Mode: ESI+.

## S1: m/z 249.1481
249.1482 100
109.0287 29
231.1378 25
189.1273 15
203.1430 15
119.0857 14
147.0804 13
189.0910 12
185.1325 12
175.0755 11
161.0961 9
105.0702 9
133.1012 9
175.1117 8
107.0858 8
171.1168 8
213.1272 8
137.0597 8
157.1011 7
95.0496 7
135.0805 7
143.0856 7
Ion formula C15H21O3+; adduct and structure open. Estimated probability 1.00. Retention 7.4 min.
Peak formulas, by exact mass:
95.0496 C6H7O+
105.0702 C8H9+
107.0858 C8H11+
109.0287 C6H5O2+
119.0857 C9H11+
137.0597 C8H9O2+
143.0856 C11H11+
147.0804 C10H11O+
157.1011 C12H13+ (loss of C3H8O3)
161.0961 C11H13O+ (loss of C4H8O2)
171.1168 C13H15+ (loss of C2H6O3)
175.0755 C11H11O2+ (loss of C4H10O)
175.1117 C12H15O+ (loss of C3H6O2)
185.1325 C14H17+ (loss of CH2O2 + H2O)
189.0910 C12H13O2+ (loss of C3H8O)
189.1273 C13H17O+ (loss of C2H4O2)
203.1430 C14H19O+ (loss of CH2O2)
213.1272 C15H17O+ (loss of 2 H2O)
231.1378 C15H19O2+ (loss of H2O)
249.1482 C15H21O3+ precursor

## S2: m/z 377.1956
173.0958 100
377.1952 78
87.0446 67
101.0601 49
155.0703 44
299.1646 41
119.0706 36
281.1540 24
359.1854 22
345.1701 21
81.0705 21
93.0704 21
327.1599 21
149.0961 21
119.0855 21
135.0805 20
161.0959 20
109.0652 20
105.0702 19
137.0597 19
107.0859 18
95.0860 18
Tentative composition C21H29O6+. Estimated probability 0.79. Retention 7.4 min.
Peak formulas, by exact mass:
81.0705 C6H9+
87.0446 C4H7O2+
93.0704 C7H9+
95.0860 C7H11+
101.0601 C5H9O2+
105.0702 C8H9+
107.0859 C8H11+
109.0652 C7H9O+
119.0706 C5H11O3+
119.0855 C9H11+
137.0597 C8H9O2+
149.0961 C10H13O+
155.0703 C8H11O3+
161.0959 C11H13O+
173.0958 C12H13O+
281.1540 C19H21O2+ (loss of C2H8O4)
299.1646 C19H23O3+ (loss of C2H6O3)
327.1599 C20H23O4+ (loss of CH6O2)
345.1701 C20H25O5+ (loss of CH4O)
359.1854 C21H27O5+ (loss of H2O)
377.1952 C21H29O6+ precursor

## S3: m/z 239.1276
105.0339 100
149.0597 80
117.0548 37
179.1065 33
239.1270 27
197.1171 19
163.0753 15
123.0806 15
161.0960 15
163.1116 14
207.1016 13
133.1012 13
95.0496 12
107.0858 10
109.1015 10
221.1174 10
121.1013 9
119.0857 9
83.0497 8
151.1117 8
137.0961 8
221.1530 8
C13H19O4+; most likely C13H18O4 as [M+H]+. No structure assigned. Estimated probability 0.90. Retention 7.5 min.
Chance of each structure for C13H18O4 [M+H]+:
0.10 2-(2-ethoxyethoxy)ethyl benzoate, CCOCCOCCOC(=O)c1ccccc1
0.90 none of these
Peak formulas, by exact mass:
83.0497 C5H7O+
95.0496 C6H7O+
105.0339 C7H5O+
107.0858 C8H11+
109.1015 C8H13+
117.0548 C5H9O3+
119.0857 C9H11+
123.0806 C8H11O+
137.0961 C9H13O+
149.0597 C9H9O2+ (loss of C4H10O2)
151.1117 C10H15O+ (loss of C3H4O3)
161.0960 C11H13O+ (loss of C2H6O3)
163.0753 C10H11O2+ (loss of C3H8O2)
163.1116 C11H15O+ (loss of C2H4O3)
179.1065 C11H15O2+ (loss of C2H4O2)
197.1171 C11H17O3+ (loss of C2H2O)
207.1016 C12H15O3+ (loss of CH4O)
221.1174 C13H17O3+ (loss of H2O)
239.1270 C13H19O4+ precursor

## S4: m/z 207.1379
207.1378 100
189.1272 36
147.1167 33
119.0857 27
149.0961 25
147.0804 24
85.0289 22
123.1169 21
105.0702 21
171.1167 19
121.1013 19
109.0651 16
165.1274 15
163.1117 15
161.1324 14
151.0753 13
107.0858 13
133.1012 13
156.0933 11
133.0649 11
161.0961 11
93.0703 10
Ion formula C13H19O2+; adduct and structure open. Estimated probability 1.00. Retention 7.5 min.
Peak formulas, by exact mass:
85.0289 C4H5O2+
93.0703 C7H9+
105.0702 C8H9+
107.0858 C8H11+
109.0651 C7H9O+ (loss of C6H10O)
119.0857 C9H11+ (loss of C4H8O2)
123.1169 C9H15+ (loss of C4H4O2)
133.0649 C9H9O+ (loss of C4H10O)
147.0804 C10H11O+ (loss of C3H8O)
147.1167 C11H15+ (loss of C2H4O2)
149.0961 C10H13O+ (loss of C3H6O)
151.0753 C9H11O2+ (loss of C4H8)
156.0933 C12H12+•
161.0961 C11H13O+ (loss of C2H6O)
161.1324 C12H17+ (loss of CH2O2)
163.1117 C11H15O+ (loss of C2H4O)
165.1274 C11H17O+ (loss of C2H2O)
171.1167 C13H15+ (loss of 2 H2O)
189.1272 C13H17O+ (loss of H2O)
207.1378 C13H19O2+ precursor

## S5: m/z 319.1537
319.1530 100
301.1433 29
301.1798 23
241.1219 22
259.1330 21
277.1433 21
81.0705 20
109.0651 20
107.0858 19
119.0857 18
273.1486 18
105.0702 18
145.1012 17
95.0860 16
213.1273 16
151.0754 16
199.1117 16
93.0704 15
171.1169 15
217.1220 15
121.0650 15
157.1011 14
Ion formula C18H23O5+; adduct and structure open. Estimated probability 0.99. Retention 7.5 min.
Chance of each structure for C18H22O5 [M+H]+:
0.12 Laurycolactone A, CC1=CC(=O)C2(C)C1CC(=O)C1(C)C3C(=O)OC(C3C)C(O)C21
0.03 3-hydroxy-5,17-dioxo-4,5-secoestra-2,10-diene-3-oic acid, CC12CCC3C(=CC=C(O)C(=O)O)C(=O)CCC3C1CCC2=O
0.85 none of these
Peak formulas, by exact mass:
81.0705 C6H9+
93.0704 C7H9+
95.0860 C7H11+
105.0702 C8H9+
107.0858 C8H11+
109.0651 C7H9O+
119.0857 C9H11+
121.0650 C8H9O+
151.0754 C9H11O2+
157.1011 C12H13+
171.1169 C13H15+
199.1117 C14H15O+
213.1273 C15H17O+
217.1220 C14H17O2+
241.1219 C16H17O2+ (loss of C2H6O3)
259.1330 C16H19O3+ (loss of C2H4O2)
273.1486 C17H21O3+ (loss of CH2O2)
277.1433 C16H21O4+ (loss of C2H2O)
301.1433 C18H21O4+ (loss of H2O)
319.1530 C18H23O5+ precursor

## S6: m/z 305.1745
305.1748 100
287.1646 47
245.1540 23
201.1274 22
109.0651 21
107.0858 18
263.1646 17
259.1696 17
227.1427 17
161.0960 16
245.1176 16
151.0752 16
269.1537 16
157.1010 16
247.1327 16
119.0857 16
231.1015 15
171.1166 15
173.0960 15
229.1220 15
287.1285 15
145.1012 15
Ion formula C18H25O4+; adduct and structure open. Estimated probability 1.00. Retention 7.5 min.
Peak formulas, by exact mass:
107.0858 C8H11+
109.0651 C7H9O+
119.0857 C9H11+
151.0752 C9H11O2+
157.1010 C12H13+
161.0960 C11H13O+
171.1166 C13H15+
173.0960 C12H13O+
201.1274 C14H17O+
227.1427 C16H19O+ (loss of C2H6O3)
229.1220 C15H17O2+ (loss of C3H8O2)
231.1015 C14H15O3+ (loss of C4H10O)
245.1176 C15H17O3+ (loss of C3H8O)
245.1540 C16H21O2+ (loss of C2H4O2)
247.1327 C15H19O3+ (loss of C3H6O)
259.1696 C17H23O2+ (loss of CH2O2)
263.1646 C16H23O3+ (loss of C2H2O)
269.1537 C18H21O2+ (loss of 2 H2O)
287.1646 C18H23O3+ (loss of H2O)
305.1748 C18H25O4+ precursor

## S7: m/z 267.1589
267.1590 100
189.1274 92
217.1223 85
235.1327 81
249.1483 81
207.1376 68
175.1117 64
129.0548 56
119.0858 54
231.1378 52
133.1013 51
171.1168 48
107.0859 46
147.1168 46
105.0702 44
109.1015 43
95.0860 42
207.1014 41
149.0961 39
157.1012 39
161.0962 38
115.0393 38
Ion formula C15H23O4+; adduct and structure open. Estimated probability 1.00. Retention 7.5 min.
Peak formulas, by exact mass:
95.0860 C7H11+
105.0702 C8H9+
107.0859 C8H11+
109.1015 C8H13+
115.0393 C5H7O3+
119.0858 C9H11+
129.0548 C6H9O3+
147.1168 C11H15+
149.0961 C10H13O+
157.1012 C12H13+
161.0962 C11H13O+
171.1168 C13H15+ (loss of C2H8O4)
175.1117 C12H15O+ (loss of C3H8O3)
189.1274 C13H17O+ (loss of C2H6O3)
207.1014 C12H15O3+ (loss of C3H8O)
207.1376 C13H19O2+ (loss of C2H4O2)
217.1223 C14H17O2+ (loss of CH6O2)
231.1378 C15H19O2+ (loss of 2 H2O)
235.1327 C14H19O3+ (loss of CH4O)
249.1483 C15H21O3+ (loss of H2O)
267.1590 C15H23O4+ precursor

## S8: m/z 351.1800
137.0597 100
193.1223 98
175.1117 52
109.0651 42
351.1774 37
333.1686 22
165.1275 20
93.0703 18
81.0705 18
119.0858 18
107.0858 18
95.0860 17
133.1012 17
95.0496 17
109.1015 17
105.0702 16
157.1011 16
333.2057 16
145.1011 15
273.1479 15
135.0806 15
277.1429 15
Ion formula C19H27O6+; adduct and structure open. Estimated probability 0.99. Retention 7.5 min.
Peak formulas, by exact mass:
81.0705 C6H9+
93.0703 C7H9+
95.0496 C6H7O+
95.0860 C7H11+
105.0702 C8H9+
107.0858 C8H11+
109.0651 C7H9O+
109.1015 C8H13+
119.0858 C9H11+
137.0597 C8H9O2+
157.1011 C12H13+
165.1275 C11H17O+
175.1117 C12H15O+
193.1223 C12H17O2+
273.1479 C17H21O3+ (loss of C2H6O3)
277.1429 C16H21O4+ (loss of C3H6O2)
351.1774 C19H27O6+ precursor

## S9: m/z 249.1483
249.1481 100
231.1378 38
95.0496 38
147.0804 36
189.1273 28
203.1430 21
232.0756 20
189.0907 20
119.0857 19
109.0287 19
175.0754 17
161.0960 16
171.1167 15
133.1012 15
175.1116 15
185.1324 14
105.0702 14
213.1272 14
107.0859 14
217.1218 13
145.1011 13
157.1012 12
Ion formula C15H21O3+; adduct and structure open. Estimated probability 1.00. Retention 7.5 min.
Peak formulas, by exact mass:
95.0496 C6H7O+
105.0702 C8H9+
107.0859 C8H11+
109.0287 C6H5O2+
119.0857 C9H11+
147.0804 C10H11O+
157.1012 C12H13+ (loss of C3H8O3)
161.0960 C11H13O+ (loss of C4H8O2)
171.1167 C13H15+ (loss of C2H6O3)
175.0754 C11H11O2+ (loss of C4H10O)
175.1116 C12H15O+ (loss of C3H6O2)
185.1324 C14H17+ (loss of CH2O2 + H2O)
189.0907 C12H13O2+ (loss of C3H8O)
189.1273 C13H17O+ (loss of C2H4O2)
203.1430 C14H19O+ (loss of CH2O2)
213.1272 C15H17O+ (loss of 2 H2O)
217.1218 C14H17O2+ (loss of CH4O)
231.1378 C15H19O2+ (loss of H2O)
249.1481 C15H21O3+ precursor

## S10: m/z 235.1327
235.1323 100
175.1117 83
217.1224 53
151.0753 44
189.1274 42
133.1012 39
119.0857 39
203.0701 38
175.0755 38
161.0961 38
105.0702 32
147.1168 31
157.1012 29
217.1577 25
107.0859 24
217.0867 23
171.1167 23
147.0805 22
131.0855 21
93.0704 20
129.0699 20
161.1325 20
Ion formula C14H19O3+; adduct and structure open. Estimated probability 1.00. Retention 7.6 min.
Peak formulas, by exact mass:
93.0704 C7H9+
105.0702 C8H9+
107.0859 C8H11+
119.0857 C9H11+
129.0699 C10H9+
147.0805 C10H11O+ (loss of C4H8O2)
147.1168 C11H15+ (loss of C3H4O3)
151.0753 C9H11O2+ (loss of C5H8O)
157.1012 C12H13+ (loss of C2H6O3)
161.0961 C11H13O+ (loss of C3H6O2)
161.1325 C12H17+ (loss of C2H2O3)
171.1167 C13H15+ (loss of CH2O2 + H2O)
175.0755 C11H11O2+ (loss of C3H8O)
175.1117 C12H15O+ (loss of C2H4O2)
189.1274 C13H17O+ (loss of CH2O2)
217.1224 C14H17O2+ (loss of H2O)
235.1323 C14H19O3+ precursor

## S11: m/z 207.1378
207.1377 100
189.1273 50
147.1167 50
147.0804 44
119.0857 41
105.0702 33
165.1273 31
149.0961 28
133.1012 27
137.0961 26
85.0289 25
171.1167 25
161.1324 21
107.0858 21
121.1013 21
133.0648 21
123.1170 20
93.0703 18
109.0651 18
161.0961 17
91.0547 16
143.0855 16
Ion formula C13H19O2+; adduct and structure open. Estimated probability 1.00. Retention 7.6 min.
Peak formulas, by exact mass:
85.0289 C4H5O2+
91.0547 C7H7+
93.0703 C7H9+
105.0702 C8H9+
107.0858 C8H11+
109.0651 C7H9O+ (loss of C6H10O)
119.0857 C9H11+ (loss of C4H8O2)
123.1170 C9H15+ (loss of C4H4O2)
133.0648 C9H9O+ (loss of C4H10O)
137.0961 C9H13O+ (loss of C4H6O)
143.0855 C11H11+ (loss of C2H8O2)
147.0804 C10H11O+ (loss of C3H8O)
147.1167 C11H15+ (loss of C2H4O2)
149.0961 C10H13O+ (loss of C3H6O)
161.0961 C11H13O+ (loss of C2H6O)
161.1324 C12H17+ (loss of CH2O2)
165.1273 C11H17O+ (loss of C2H2O)
171.1167 C13H15+ (loss of 2 H2O)
189.1273 C13H17O+ (loss of H2O)
207.1377 C13H19O2+ precursor

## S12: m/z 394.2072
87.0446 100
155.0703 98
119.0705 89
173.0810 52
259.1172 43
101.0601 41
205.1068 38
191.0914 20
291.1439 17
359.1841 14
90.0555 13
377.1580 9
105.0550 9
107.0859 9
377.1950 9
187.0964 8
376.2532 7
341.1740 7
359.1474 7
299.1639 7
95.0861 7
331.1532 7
C17H32NO9+; most likely C17H28O9 as [M+NH4]+. No structure assigned. Likely class: Carboxylic acids and derivatives. Estimated probability 0.98. Retention 7.6 min.
Peak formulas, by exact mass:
87.0446 C4H7O2+
95.0861 C7H11+
101.0601 C5H9O2+
105.0550 C4H9O3+
107.0859 C8H11+
119.0705 C5H11O3+
155.0703 C8H11O3+
173.0810 C8H13O4+
187.0964 C9H15O4+
191.0914 C8H15O5+
205.1068 C9H17O5+
259.1172 C12H19O6+
291.1439 C13H23O7+

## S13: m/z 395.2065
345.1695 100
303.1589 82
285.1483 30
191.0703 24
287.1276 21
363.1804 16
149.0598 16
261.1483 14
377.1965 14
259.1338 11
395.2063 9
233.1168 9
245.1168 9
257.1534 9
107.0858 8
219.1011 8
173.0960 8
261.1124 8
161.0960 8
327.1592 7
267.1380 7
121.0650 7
C21H31O7+; most likely C21H30O7 as [M+H]+. No structure assigned. Estimated probability 0.91. Retention 7.6 min.
Peak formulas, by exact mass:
107.0858 C8H11+
121.0650 C8H9O+
149.0598 C9H9O2+
161.0960 C11H13O+
173.0960 C12H13O+
191.0703 C11H11O3+
219.1011 C13H15O3+
233.1168 C14H17O3+
245.1168 C15H17O3+
257.1534 C17H21O2+
259.1338 C16H19O3+
261.1124 C15H17O4+
261.1483 C16H21O3+
267.1380 C18H19O2+
285.1483 C18H21O3+
303.1589 C18H23O4+ (loss of C3H8O3)
327.1592 C20H23O4+ (loss of CH8O3)
345.1695 C20H25O5+ (loss of CH6O2)
363.1804 C20H27O6+ (loss of CH4O)
377.1965 C21H29O6+ (loss of H2O)
395.2063 C21H31O7+ precursor

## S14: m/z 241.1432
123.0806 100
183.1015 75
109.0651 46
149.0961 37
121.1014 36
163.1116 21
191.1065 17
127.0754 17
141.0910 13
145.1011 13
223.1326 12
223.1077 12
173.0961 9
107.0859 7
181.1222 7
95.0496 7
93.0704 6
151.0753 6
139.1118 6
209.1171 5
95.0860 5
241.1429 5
Ion formula C13H21O4+; adduct and structure open. Estimated probability 1.00. Retention 7.6 min.
Peak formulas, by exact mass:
93.0704 C7H9+
95.0496 C6H7O+
95.0860 C7H11+
107.0859 C8H11+
109.0651 C7H9O+
123.0806 C8H11O+
127.0754 C7H11O2+
139.1118 C9H15O+
141.0910 C8H13O2+
149.0961 C10H13O+ (loss of C3H8O3)
151.0753 C9H11O2+ (loss of C4H10O2)
163.1116 C11H15O+ (loss of C2H6O3)
173.0961 C12H13O+ (loss of CH8O3)
181.1222 C11H17O2+ (loss of C2H4O2)
183.1015 C10H15O3+ (loss of C3H6O)
191.1065 C12H15O2+ (loss of CH6O2)
209.1171 C12H17O3+ (loss of CH4O)
223.1326 C13H19O3+ (loss of H2O)
241.1429 C13H21O4+ precursor

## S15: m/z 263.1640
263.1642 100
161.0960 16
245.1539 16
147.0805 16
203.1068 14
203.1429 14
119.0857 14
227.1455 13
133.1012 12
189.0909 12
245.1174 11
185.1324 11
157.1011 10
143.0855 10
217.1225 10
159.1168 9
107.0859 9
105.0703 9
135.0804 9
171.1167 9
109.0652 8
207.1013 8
Ion formula C16H23O3+; adduct and structure open. Estimated probability 1.00. Retention 7.6 min.
Peak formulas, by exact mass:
105.0703 C8H9+
107.0859 C8H11+
109.0652 C7H9O+
119.0857 C9H11+
143.0855 C11H11+
147.0805 C10H11O+
157.1011 C12H13+
159.1168 C12H15+
161.0960 C11H13O+
171.1167 C13H15+ (loss of C3H8O3)
185.1324 C14H17+ (loss of C2H6O3)
189.0909 C12H13O2+ (loss of C4H10O)
203.1068 C13H15O2+ (loss of C3H8O)
203.1429 C14H19O+ (loss of C2H4O2)
207.1013 C12H15O3+ (loss of C4H8)
217.1225 C14H17O2+ (loss of C2H6O)
245.1539 C16H21O2+ (loss of H2O)
263.1642 C16H23O3+ precursor

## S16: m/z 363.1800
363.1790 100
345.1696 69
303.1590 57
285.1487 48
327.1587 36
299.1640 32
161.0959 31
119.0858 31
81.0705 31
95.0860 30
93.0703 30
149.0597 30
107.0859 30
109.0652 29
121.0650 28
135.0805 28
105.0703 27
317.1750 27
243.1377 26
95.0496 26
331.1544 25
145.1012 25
Ion formula C20H27O6+; adduct and structure open. Estimated probability 1.00. Retention 7.6 min.
Peak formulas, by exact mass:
81.0705 C6H9+
93.0703 C7H9+
95.0496 C6H7O+
95.0860 C7H11+
105.0703 C8H9+
107.0859 C8H11+
109.0652 C7H9O+
119.0858 C9H11+
121.0650 C8H9O+
149.0597 C9H9O2+
161.0959 C11H13O+
243.1377 C16H19O2+
285.1487 C18H21O3+ (loss of C2H6O3)
299.1640 C19H23O3+ (loss of CH2O2 + H2O)
303.1590 C18H23O4+ (loss of C2H4O2)
317.1750 C19H25O4+ (loss of CH2O2)
327.1587 C20H23O4+ (loss of 2 H2O)
331.1544 C19H23O5+ (loss of CH4O)
345.1696 C20H25O5+ (loss of H2O)
363.1790 C20H27O6+ precursor

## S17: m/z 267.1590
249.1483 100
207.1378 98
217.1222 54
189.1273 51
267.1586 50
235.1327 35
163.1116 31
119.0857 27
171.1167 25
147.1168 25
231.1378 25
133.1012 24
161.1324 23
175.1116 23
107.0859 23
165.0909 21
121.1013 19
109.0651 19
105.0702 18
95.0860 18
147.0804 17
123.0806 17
Ion formula C15H23O4+; adduct and structure open. Estimated probability 1.00. Retention 7.6 min.
Peak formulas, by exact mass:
95.0860 C7H11+
105.0702 C8H9+
107.0859 C8H11+
109.0651 C7H9O+
119.0857 C9H11+
123.0806 C8H11O+
147.0804 C10H11O+
147.1168 C11H15+
161.1324 C12H17+
163.1116 C11H15O+
165.0909 C10H13O2+
171.1167 C13H15+ (loss of C2H8O4)
175.1116 C12H15O+ (loss of C3H8O3)
189.1273 C13H17O+ (loss of C2H6O3)
207.1378 C13H19O2+ (loss of C2H4O2)
217.1222 C14H17O2+ (loss of CH6O2)
231.1378 C15H19O2+ (loss of 2 H2O)
235.1327 C14H19O3+ (loss of CH4O)
249.1483 C15H21O3+ (loss of H2O)
267.1586 C15H23O4+ precursor

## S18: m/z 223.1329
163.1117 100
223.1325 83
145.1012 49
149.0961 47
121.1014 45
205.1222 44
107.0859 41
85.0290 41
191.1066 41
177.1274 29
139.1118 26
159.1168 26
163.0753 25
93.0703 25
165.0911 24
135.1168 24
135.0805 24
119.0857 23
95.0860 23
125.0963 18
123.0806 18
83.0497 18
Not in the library, but it fragments like Eremofortin B (CC(C)=C1CC2(C)C(=CC1=O)C1OC1C(O)C2C) offset by -26.0157 = -C2H2. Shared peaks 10, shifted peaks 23. Formula C13H18O3, [M+H]+. The formula is firmer than the structure. Retention 7.6 min.
Peak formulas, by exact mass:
83.0497 C5H7O+
93.0703 C7H9+
95.0860 C7H11+
107.0859 C8H11+
119.0857 C9H11+
123.0806 C8H11O+
125.0963 C8H13O+ (loss of C5H6O2)
135.1168 C10H15+ (loss of C3H4O3)
149.0961 C10H13O+ (loss of C3H6O2)
159.1168 C12H15+ (loss of CH2O2 + H2O)
163.0753 C10H11O2+ (loss of C3H8O)
163.1117 C11H15O+ (loss of C2H4O2)
165.0911 C10H13O2+ (loss of C3H6O)
177.1274 C12H17O+ (loss of CH2O2)
191.1066 C12H15O2+ (loss of CH4O)
205.1222 C13H17O2+ (loss of H2O)
223.1325 C13H19O3+ precursor

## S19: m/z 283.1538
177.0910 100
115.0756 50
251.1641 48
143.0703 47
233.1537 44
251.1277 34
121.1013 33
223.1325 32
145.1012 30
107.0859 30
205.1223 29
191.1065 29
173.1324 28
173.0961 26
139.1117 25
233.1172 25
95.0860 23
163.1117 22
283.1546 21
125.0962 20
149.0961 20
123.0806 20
Ion formula C15H23O5+; adduct and structure open. Estimated probability 0.99. Retention 7.6 min.
Peak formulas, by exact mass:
95.0860 C7H11+
107.0859 C8H11+
115.0756 C6H11O2+
123.0806 C8H11O+
125.0962 C8H13O+
139.1117 C9H15O+
143.0703 C7H11O3+
149.0961 C10H13O+
163.1117 C11H15O+
173.0961 C12H13O+
173.1324 C13H17+
177.0910 C11H13O2+
191.1065 C12H15O2+ (loss of C3H8O3)
205.1223 C13H17O2+ (loss of C2H6O3)
223.1325 C13H19O3+ (loss of C2H4O2)
233.1172 C14H17O3+ (loss of CH6O2)
251.1277 C14H19O4+ (loss of CH4O)
283.1546 C15H23O5+ precursor

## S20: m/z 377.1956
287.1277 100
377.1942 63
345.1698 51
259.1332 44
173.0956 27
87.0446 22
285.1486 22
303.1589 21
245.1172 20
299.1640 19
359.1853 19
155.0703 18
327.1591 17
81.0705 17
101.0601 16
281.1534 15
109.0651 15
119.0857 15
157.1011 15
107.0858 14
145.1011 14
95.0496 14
Ion formula C21H29O6+; adduct and structure open. Estimated probability 1.00. Retention 7.6 min.
Peak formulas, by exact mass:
81.0705 C6H9+
87.0446 C4H7O2+
95.0496 C6H7O+
101.0601 C5H9O2+
107.0858 C8H11+
109.0651 C7H9O+
119.0857 C9H11+
155.0703 C8H11O3+
157.1011 C12H13+
173.0956 C12H13O+
245.1172 C15H17O3+
259.1332 C16H19O3+
281.1534 C19H21O2+ (loss of C2H8O4)
285.1486 C18H21O3+ (loss of C3H8O3)
287.1277 C17H19O4+ (loss of C4H10O2)
299.1640 C19H23O3+ (loss of C2H6O3)
303.1589 C18H23O4+ (loss of C3H6O2)
327.1591 C20H23O4+ (loss of CH6O2)
345.1698 C20H25O5+ (loss of CH4O)
359.1853 C21H27O5+ (loss of H2O)
377.1942 C21H29O6+ precursor

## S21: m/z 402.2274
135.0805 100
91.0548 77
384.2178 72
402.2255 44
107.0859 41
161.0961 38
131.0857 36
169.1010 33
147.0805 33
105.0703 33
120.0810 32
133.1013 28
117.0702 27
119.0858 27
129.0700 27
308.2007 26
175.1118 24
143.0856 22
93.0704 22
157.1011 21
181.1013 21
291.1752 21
Ion formula C23H32NO5+; adduct and structure open. Estimated probability 0.97. Retention 7.6 min.
Peak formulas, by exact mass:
91.0548 C7H7+
93.0704 C7H9+
105.0703 C8H9+
107.0859 C8H11+
117.0702 C9H9+
119.0858 C9H11+
120.0810 C8H10N+
129.0700 C10H9+
143.0856 C11H11+
147.0805 C10H11O+
157.1011 C12H13+
161.0961 C11H13O+
169.1010 C13H13+
175.1118 C12H15O+
181.1013 C14H13+
291.1752 C21H23O+
308.2007 C21H26NO+ (loss of C2H6O4)
384.2178 C23H30NO4+ (loss of H2O)
402.2255 C23H32NO5+ precursor

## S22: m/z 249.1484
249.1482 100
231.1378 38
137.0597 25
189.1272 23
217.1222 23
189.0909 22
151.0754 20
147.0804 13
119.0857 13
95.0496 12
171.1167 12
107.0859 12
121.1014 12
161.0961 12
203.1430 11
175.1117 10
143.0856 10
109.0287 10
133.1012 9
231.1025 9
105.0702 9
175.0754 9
Ion formula C15H21O3+; adduct and structure open. Estimated probability 1.00. Retention 7.7 min.
Peak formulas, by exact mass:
95.0496 C6H7O+
105.0702 C8H9+
107.0859 C8H11+
109.0287 C6H5O2+
119.0857 C9H11+
137.0597 C8H9O2+
143.0856 C11H11+
147.0804 C10H11O+
151.0754 C9H11O2+ (loss of C6H10O)
161.0961 C11H13O+ (loss of C4H8O2)
171.1167 C13H15+ (loss of C2H6O3)
175.0754 C11H11O2+ (loss of C4H10O)
175.1117 C12H15O+ (loss of C3H6O2)
189.0909 C12H13O2+ (loss of C3H8O)
189.1272 C13H17O+ (loss of C2H4O2)
203.1430 C14H19O+ (loss of CH2O2)
217.1222 C14H17O2+ (loss of CH4O)
231.1378 C15H19O2+ (loss of H2O)
249.1482 C15H21O3+ precursor

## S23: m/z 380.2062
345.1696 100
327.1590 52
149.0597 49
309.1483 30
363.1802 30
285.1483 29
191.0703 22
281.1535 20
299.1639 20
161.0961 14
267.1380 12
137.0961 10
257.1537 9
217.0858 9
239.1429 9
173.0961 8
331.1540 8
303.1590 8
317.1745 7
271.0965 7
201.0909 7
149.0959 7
C20H30NO6+; most likely C20H26O6 as [M+NH4]+. No structure assigned. Estimated probability 0.99. Retention 7.7 min.
Peak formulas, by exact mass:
137.0961 C9H13O+
149.0597 C9H9O2+
149.0959 C10H13O+
161.0961 C11H13O+
173.0961 C12H13O+
191.0703 C11H11O3+
201.0909 C13H13O2+
217.0858 C13H13O3+
239.1429 C17H19O+
257.1537 C17H21O2+
267.1380 C18H19O2+
281.1535 C19H21O2+ (loss of CH9NO4)
285.1483 C18H21O3+ (loss of C2H9NO3)
299.1639 C19H23O3+ (loss of CH7NO3)
303.1590 C18H23O4+ (loss of C2H7NO2)
309.1483 C20H21O3+ (loss of H9NO3)
317.1745 C19H25O4+ (loss of CH5NO2)
327.1590 C20H23O4+ (loss of 2 H2O + NH3)
331.1540 C19H23O5+ (loss of CH7NO)
345.1696 C20H25O5+ (loss of H2O + NH3)
363.1802 C20H27O6+ (loss of NH3)

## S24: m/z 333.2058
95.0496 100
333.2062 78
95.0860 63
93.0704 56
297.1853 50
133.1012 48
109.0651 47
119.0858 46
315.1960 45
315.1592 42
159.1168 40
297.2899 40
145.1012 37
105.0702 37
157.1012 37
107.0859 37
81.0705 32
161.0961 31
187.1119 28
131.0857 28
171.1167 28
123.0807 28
C20H29O4+; most likely C20H28O4 as [M+H]+. No structure assigned. Estimated probability 0.80. Retention 7.7 min.
Peak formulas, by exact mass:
81.0705 C6H9+
93.0704 C7H9+
95.0496 C6H7O+
95.0860 C7H11+
105.0702 C8H9+
107.0859 C8H11+
109.0651 C7H9O+
119.0858 C9H11+
123.0807 C8H11O+
157.1012 C12H13+
159.1168 C12H15+
161.0961 C11H13O+
171.1167 C13H15+
187.1119 C13H15O+
297.1853 C20H25O2+ (loss of 2 H2O)
315.1960 C20H27O3+ (loss of H2O)
333.2062 C20H29O4+ precursor

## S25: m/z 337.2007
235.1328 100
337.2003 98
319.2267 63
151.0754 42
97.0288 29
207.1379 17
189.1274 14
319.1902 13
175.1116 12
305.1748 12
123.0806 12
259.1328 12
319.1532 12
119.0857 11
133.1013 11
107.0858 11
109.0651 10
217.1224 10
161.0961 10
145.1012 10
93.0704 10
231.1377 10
Ion formula C19H29O5+; adduct and structure open. Estimated probability 1.00. Retention 7.7 min.
Peak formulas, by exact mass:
93.0704 C7H9+
97.0288 C5H5O2+
107.0858 C8H11+
109.0651 C7H9O+
119.0857 C9H11+
123.0806 C8H11O+
151.0754 C9H11O2+
161.0961 C11H13O+
175.1116 C12H15O+
189.1274 C13H17O+
207.1379 C13H19O2+
217.1224 C14H17O2+
231.1377 C15H19O2+
235.1328 C14H19O3+
259.1328 C16H19O3+ (loss of C3H10O2)
305.1748 C18H25O4+ (loss of CH4O)
319.1902 C19H27O4+ (loss of H2O)
337.2003 C19H29O5+ precursor

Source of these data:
Source given for the study: environmental samples
Acquired on: Q Exactive
Extract: PPL solid-phase extraction
Material: seawater dissolved organic matter
Method: positive mode
Study: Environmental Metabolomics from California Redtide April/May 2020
